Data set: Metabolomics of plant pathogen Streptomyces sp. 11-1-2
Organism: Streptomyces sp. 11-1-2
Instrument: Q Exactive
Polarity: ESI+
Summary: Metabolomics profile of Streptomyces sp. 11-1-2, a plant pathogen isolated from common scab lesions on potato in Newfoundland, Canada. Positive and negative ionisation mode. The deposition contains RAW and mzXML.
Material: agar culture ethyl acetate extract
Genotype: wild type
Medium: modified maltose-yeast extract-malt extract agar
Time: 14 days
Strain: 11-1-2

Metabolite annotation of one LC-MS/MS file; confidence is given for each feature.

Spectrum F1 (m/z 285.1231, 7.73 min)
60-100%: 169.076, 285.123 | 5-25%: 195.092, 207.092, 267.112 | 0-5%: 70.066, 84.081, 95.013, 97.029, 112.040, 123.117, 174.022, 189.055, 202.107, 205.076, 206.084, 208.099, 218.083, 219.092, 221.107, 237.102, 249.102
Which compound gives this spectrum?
Ion formula probably C16H17N2O3+. Estimated probability 0.77.

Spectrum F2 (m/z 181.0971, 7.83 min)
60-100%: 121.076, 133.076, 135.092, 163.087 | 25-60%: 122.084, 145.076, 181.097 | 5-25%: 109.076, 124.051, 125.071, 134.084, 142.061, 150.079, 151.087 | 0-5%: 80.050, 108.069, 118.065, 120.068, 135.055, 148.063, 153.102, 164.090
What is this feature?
The ion is C9H13N2O2+. Estimated probability 0.99.

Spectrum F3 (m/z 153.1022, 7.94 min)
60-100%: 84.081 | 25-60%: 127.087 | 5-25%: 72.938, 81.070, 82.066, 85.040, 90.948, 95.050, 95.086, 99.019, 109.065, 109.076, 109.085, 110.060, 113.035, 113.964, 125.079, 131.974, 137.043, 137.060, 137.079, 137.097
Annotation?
The ion is C8H13N2O+. Estimated probability 0.91.

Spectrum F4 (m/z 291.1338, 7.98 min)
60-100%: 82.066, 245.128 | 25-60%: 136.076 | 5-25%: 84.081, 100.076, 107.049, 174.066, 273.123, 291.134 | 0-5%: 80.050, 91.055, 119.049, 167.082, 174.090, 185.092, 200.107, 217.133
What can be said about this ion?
Likely formula C15H18N2O4 ([M+H]+, ion C15H19N2O4+). Estimated probability 0.98.

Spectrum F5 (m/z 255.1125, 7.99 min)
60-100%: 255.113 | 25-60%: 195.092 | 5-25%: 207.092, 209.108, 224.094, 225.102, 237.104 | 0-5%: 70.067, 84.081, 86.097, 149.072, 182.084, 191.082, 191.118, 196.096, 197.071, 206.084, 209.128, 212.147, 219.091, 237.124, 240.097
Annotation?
Likely formula C15H14N2O2 ([M+H]+, ion C15H15N2O2+). Estimated probability 0.93.
Chance of each structure: 3-benzo[g]quinoxalin-3-ylpropane-1,2-diol, OCC(O)Cc1cnc2cc3ccccc3cc2n1 as [M+H]+: 12% | 4-(9H-Pyrido[3,4-b]indol-1-yl)-1,2,4-butanetriol, OCC(O)CC(O)c1nccc2c1[nH]c1ccccc12 as [M+H-H2O]+: 3% | not listed: 85%

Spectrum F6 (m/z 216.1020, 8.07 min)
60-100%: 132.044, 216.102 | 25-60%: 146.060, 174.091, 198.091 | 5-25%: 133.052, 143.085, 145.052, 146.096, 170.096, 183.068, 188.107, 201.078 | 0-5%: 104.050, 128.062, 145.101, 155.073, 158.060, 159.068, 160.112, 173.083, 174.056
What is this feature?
The ion is C13H14NO2+. Estimated probability 0.99.

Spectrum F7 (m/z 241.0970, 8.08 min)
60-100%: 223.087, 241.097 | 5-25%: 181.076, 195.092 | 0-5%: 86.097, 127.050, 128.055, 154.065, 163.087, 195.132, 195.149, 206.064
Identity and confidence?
Likely formula C14H12N2O2 ([M+H]+, ion C14H13N2O2+). Estimated probability 0.82.
Chance of each structure for C14H12N2O2 [M+H]+: O=C(O)CCc1nccc2c1[nH]c1ccccc12: 15% | not listed: 85%

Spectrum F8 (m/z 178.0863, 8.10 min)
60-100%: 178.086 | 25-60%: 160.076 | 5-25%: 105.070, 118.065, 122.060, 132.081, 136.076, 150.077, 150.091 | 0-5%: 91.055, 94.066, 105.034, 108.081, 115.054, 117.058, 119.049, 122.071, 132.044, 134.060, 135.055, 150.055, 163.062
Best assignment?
The ion is C10H12NO2+. Estimated probability 0.97.

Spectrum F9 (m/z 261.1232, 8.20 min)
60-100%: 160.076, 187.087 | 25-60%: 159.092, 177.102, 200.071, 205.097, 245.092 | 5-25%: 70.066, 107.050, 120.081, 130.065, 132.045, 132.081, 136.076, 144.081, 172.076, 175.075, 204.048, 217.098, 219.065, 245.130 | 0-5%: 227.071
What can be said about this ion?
Likely formula C14H16N2O3 ([M+H]+, ion C14H17N2O3+). Estimated probability 0.92.

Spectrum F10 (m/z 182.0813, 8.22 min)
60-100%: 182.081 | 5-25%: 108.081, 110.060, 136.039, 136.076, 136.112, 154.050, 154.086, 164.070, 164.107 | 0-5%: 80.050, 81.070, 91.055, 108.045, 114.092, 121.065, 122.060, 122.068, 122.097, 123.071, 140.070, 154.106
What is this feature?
Likely formula C9H11NO3 ([M+H]+, ion C9H12NO3+). Estimated probability 0.72.

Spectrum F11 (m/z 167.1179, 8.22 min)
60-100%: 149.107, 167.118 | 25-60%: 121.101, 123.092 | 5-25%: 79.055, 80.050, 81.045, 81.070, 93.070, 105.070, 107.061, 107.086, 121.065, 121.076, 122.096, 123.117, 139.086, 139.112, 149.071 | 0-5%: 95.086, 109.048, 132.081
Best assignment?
The ion is C9H15N2O+. Estimated probability 0.99.

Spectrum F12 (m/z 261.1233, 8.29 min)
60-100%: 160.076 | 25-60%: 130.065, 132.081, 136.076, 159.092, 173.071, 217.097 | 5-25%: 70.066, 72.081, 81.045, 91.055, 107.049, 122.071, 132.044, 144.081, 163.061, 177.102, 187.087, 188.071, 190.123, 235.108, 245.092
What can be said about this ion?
Likely formula C14H16N2O3 ([M+H]+, ion C14H17N2O3+). Estimated probability 0.92.

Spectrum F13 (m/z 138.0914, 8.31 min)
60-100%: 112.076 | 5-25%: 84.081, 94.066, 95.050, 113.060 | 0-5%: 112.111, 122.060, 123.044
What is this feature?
The ion is C8H12NO+. Estimated probability 0.99.

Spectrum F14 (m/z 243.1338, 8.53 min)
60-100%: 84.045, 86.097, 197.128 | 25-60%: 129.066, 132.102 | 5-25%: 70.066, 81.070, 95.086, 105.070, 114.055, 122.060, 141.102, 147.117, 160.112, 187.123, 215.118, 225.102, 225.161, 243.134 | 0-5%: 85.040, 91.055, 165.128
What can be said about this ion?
The ion is C11H19N2O4+. Class: Carboxylic acids and derivatives. Estimated probability 1.00.

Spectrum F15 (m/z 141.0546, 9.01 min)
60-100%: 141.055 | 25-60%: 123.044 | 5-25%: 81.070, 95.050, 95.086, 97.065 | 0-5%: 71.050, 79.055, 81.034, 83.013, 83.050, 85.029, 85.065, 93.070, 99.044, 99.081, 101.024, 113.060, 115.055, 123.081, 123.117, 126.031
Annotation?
The ion is C7H9O3+. Estimated probability 1.00.

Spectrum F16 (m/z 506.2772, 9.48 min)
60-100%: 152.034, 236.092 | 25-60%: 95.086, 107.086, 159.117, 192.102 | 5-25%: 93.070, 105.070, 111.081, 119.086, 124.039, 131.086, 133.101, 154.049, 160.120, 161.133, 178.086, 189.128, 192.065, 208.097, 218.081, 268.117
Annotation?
Likely formula C27H39NO8 ([M+H]+, ion C27H40NO8+). Estimated probability 0.98.
Chance of each structure for C27H39NO8 [M+H]+: COC1CCC=C(C)C(=O)NC2=CC(=O)C(O)=C(CC(C)CC(OC)C(O)C(C)C=C(C)C1O)C2=O (in silico): 12% | not listed: 88%

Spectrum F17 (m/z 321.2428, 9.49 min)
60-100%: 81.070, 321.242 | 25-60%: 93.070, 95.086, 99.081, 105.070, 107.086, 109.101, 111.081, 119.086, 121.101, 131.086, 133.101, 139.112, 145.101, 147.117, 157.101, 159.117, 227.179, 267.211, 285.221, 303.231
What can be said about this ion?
The ion is C20H33O3+. Estimated probability 1.00.

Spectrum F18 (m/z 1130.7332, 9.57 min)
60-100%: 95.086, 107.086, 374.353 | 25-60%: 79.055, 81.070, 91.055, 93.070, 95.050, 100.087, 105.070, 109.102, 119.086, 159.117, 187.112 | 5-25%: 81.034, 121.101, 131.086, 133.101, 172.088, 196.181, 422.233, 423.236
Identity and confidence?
The ion is C58H104N3O18+. Estimated probability 0.98.

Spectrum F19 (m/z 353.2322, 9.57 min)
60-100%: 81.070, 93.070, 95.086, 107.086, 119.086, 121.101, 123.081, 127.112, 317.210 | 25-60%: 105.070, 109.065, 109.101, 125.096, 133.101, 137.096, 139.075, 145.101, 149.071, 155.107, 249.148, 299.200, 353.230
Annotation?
Likely formula C20H32O5 ([M+H]+, ion C20H33O5+). Estimated probability 0.71.

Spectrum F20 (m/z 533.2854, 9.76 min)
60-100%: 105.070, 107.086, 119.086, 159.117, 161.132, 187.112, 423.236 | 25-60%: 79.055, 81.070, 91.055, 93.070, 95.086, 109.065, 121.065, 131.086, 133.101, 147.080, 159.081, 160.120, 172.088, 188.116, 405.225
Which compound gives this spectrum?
The ion is C28H41N2O8+. Estimated probability 0.95.

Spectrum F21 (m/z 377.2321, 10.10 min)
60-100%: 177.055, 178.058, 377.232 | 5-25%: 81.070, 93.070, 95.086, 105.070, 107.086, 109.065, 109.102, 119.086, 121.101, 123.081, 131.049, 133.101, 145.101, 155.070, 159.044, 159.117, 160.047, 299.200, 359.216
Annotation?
The ion is C22H33O5+. Estimated probability 0.99.

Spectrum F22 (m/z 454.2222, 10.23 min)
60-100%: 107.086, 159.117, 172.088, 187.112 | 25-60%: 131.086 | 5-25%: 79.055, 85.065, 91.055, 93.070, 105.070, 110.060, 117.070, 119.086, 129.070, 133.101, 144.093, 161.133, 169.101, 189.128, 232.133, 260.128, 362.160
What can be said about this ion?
Ion formula probably C26H32NO6+. Estimated probability 0.77.

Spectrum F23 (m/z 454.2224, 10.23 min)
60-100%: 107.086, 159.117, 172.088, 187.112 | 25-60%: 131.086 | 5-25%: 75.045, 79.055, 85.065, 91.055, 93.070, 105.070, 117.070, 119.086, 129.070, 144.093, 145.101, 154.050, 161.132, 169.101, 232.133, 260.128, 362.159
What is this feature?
Ion formula probably C26H32NO6+. Estimated probability 0.77.

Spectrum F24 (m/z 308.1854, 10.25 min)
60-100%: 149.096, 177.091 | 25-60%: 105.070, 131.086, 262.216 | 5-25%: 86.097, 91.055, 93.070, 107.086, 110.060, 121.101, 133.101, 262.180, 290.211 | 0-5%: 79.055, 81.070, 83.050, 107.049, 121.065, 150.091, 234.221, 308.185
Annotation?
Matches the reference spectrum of C-7-methyl substituted CFA-Ile. Formula C17H25NO4, ion [M+H]+, structure CCC(C)C(NC(=O)C1=CC(C)CC2C(=O)CCC12)C(=O)O. A positional isomer or stereoisomer could give the same spectrum.

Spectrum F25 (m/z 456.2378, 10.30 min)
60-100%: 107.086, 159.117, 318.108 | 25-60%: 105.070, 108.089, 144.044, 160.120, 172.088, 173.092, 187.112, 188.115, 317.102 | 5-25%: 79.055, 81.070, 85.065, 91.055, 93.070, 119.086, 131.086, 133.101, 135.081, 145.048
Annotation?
The ion is C26H34NO6+. Estimated probability 0.97.
Chance of each structure for C26H33NO6 [M+H]+: COC1C=CC=CC=CCC(O)C(C)C(O)C(C)=CCCC2=CC(=O)C=C(NC(=O)C1)C2=O: 12% | not listed: 88%
